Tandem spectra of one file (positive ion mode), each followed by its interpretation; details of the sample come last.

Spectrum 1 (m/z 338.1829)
70.067   224 = C4H8N+, 84.082   80 = C5H10N+, 110.072   999 = C5H8N3+, 112.087   191 = C5H10N3+, 129.103   92 = C6H13N2O+, 131.001   93, 136.076   379 = C8H10NO+, 137.079   77, 152.082   84 = C7H10N3O+, 156.073   92, 156.980   114, 174.990   110, 175.119   355 = C6H15N4O2+, 176.120   75, 193.003   84, 225.097   117 = C9H13N4O3+, 231.120   135, 244.950   115
Best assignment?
C15H24N5O4+; most likely C15H23N5O4 as [M+H]+. No structure assigned. Likely class: Carboxylic acids and derivatives. Estimated probability 0.93. tR 0.4 min.
Chance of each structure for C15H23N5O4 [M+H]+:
Kyotorphin, N=C(N)NCCCC(NC(=O)C(N)Cc1ccc(O)cc1)C(=O)O 0.41
Arginyltyrosine, N=C(N)NCCCC(N)C(=O)NC(Cc1ccc(O)cc1)C(=O)O 0.36
something else 0.23

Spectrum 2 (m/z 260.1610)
72.082   772 = C4H10N+, 83.061   75 = C4H7N2+, 84.081   134 = C5H10N+, 93.046   150 = C5H5N2+, 95.061   60 = C5H7N2+, 110.072   999 = C5H8N3+, 115.086   83 = C5H11N2O+, 122.072   83 = C6H8N3+, 129.102   98 = C6H13N2O+, 131.001   276, 136.075   198 = C8H10NO+, 143.118   896 = C7H15N2O+, 144.121   85, 149.013   130, 164.931   81, 189.125   159 = C8H17N2O3+ (C3H5NO lost), 193.100   72, 231.127   68
What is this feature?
C11H22N3O4+; most likely C11H21N3O4 as [M+H]+. No structure assigned. Estimated probability 0.95. tR 0.5 min.

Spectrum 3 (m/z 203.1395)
69.072   126 = C5H9+, 86.097   999 = C5H12N+, 87.101   58, 94.069   58, 98.981   56, 109.077   176 = C6H9N2+ (C3H10O3 lost), 110.085   86, 122.065   55, 123.092   373 = C7H11N2+ (C2H8O3 lost), 137.110   124 = C8H13N2+ (CH6O3 lost), 153.102   56 = C8H13N2O+ (CH6O2 lost), 165.103   110
What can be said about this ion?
C9H19N2O3+; most likely C9H18N2O3 as [M+H]+. No structure assigned. Likely class: Carboxylic acids and derivatives. Estimated probability 0.99. tR 0.5 min.
Chance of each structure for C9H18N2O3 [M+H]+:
Leu-ala, CC(C)CC(N)C(=O)NC(C)C(=O)O 0.21
H-ile-ala-oh, CCC(C)C(N)C(=O)NC(C)C(=O)O 0.12
Ala-Ile, CCC(C)C(NC(=O)C(C)N)C(=O)O 0.07
something else 0.60

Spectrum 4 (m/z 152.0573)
67.044   52, 70.068   51, 78.034   150, 80.050   271, 82.066   56, 84.044   89, 92.050   384, 95.012   83, 96.046   127, 106.066   116, 108.045   999, 110.061   631, 122.025   150, 126.056   268, 135.031   291 = C5H3N4O+ (NH3 lost), 135.059   64, 136.040   836, 152.057   76 = C5H6N5O+ precursor
What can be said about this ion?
The ion is C5H6N5O+. Estimated probability 1.00. tR 0.5 min.

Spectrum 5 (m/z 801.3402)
86.097   115 = C5H12N+, 133.061   78 = C4H9N2O3+, 136.076   285 = C8H10NO+, 226.119   112 = C10H16N3O3+, 248.088   259, 249.160   173, 250.119   805 = C12H16N3O3+, 251.114   112, 277.155   125, 278.114   859, 279.103   177, 373.186   79, 391.197   999, 392.197   294, 411.151   272, 524.233   139, 554.259   114, 801.338   152 = C36H49N8O13+ precursor
Which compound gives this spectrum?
C36H49N8O13+; most likely C36H48N8O13 as [M+H]+. No structure assigned. Estimated probability 0.91. tR 3.1 min.

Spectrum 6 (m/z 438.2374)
110.071   47, 119.049   115 = C8H7O+, 120.081   40, 126.054   36, 136.076   85, 147.044   999 = C9H7O2+, 148.047   132, 203.117   34 = C12H15N2O+, 204.102   771 = C12H14NO2+, 205.105   153, 218.119   35 = C13H16NO2+, 221.128   116 = C12H17N2O2+, 275.174   242 = C16H23N2O2+, 276.181   41, 292.201   510 = C16H26N3O2+, 293.207   87, 342.181   38, 438.234   100
Identity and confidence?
Tentative: Dicoumaroyl Spermidine (C25H31N3O4, [M+H]+), O=C(C=Cc1ccc(O)cc1)NCCCCNCCCNC(=O)C=Cc1ccc(O)cc1, or a close isomer. (Benzenoids > Benzene and substituted derivatives). tR 3.5 min.

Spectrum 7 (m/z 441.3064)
70.066   165 = C4H8N+, 72.080   39 = C4H10N+, 86.098   54 = C5H12N+, 110.072   59, 116.071   56 = C5H10NO2+, 147.044   51, 183.148   48, 185.164   167 = C10H21N2O+, 229.154   999 = C11H21N2O3+, 230.157   183, 231.163   47, 292.202   33, 439.228   40
Annotation?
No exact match. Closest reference: diprotin A, CCC(C)C(N)C(=O)N1CCCC1C(=O)NC(C(=O)O)C(C)CC ([M+H]+ 342.2387), shifted by +99.0684 (+C5H9NO). That gives C22H40N4O5 ([M+H]+). The link is tentative. tR 3.6 min.

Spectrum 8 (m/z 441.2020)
117.034   45 = C8H5O+, 145.029   331 = C9H5O2+, 146.033   50, 149.060   34 = C9H9O2+ (piece *C=Cc1ccc(O)c(OC)c1), 177.055   999 = C10H9O3+ feruloyl acylium, 178.058   121, 248.129   31 = C14H18NO3+ (piece *CCCCNC(=O)C=Cc1ccc(O)c(OC)c1), 265.154   112 = C14H21N2O3+ (piece *NCCCCNC(=O)C=Cc1ccc(O)c(OC)c1)
Identity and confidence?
Level 2: Diferuloyl putrescine | C24H28N2O6 | [M+H]+ | COc1cc(C=CC(=O)NCCCCNC(=O)C=Cc2ccc(O)c(OC)c2)ccc1O A positional isomer or stereoisomer could give the same spectrum. tR 4.3 min.

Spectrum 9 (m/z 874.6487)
97.102   46 = C7H13+, 184.074   363, 265.255   42 = C18H33O+, 339.292   51 = C21H39O3+, 340.293   30, 352.284   53 = C21H38NO3+, 425.393   62, 686.617   41, 687.629   92, 688.624   73, 689.644   999, 690.645   500, 691.647   140, 813.574   34
Annotation?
phosphatidylserine; PS 42:1; C48H92NO10P; [M+H]+. tR 9.1 min.

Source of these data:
Species: Homo sapiens
MS platform: maXis
Sample metadata: extract: methanol; material: saliva; time: time point 6
Dataset: SEED - Saliva Metabolomics
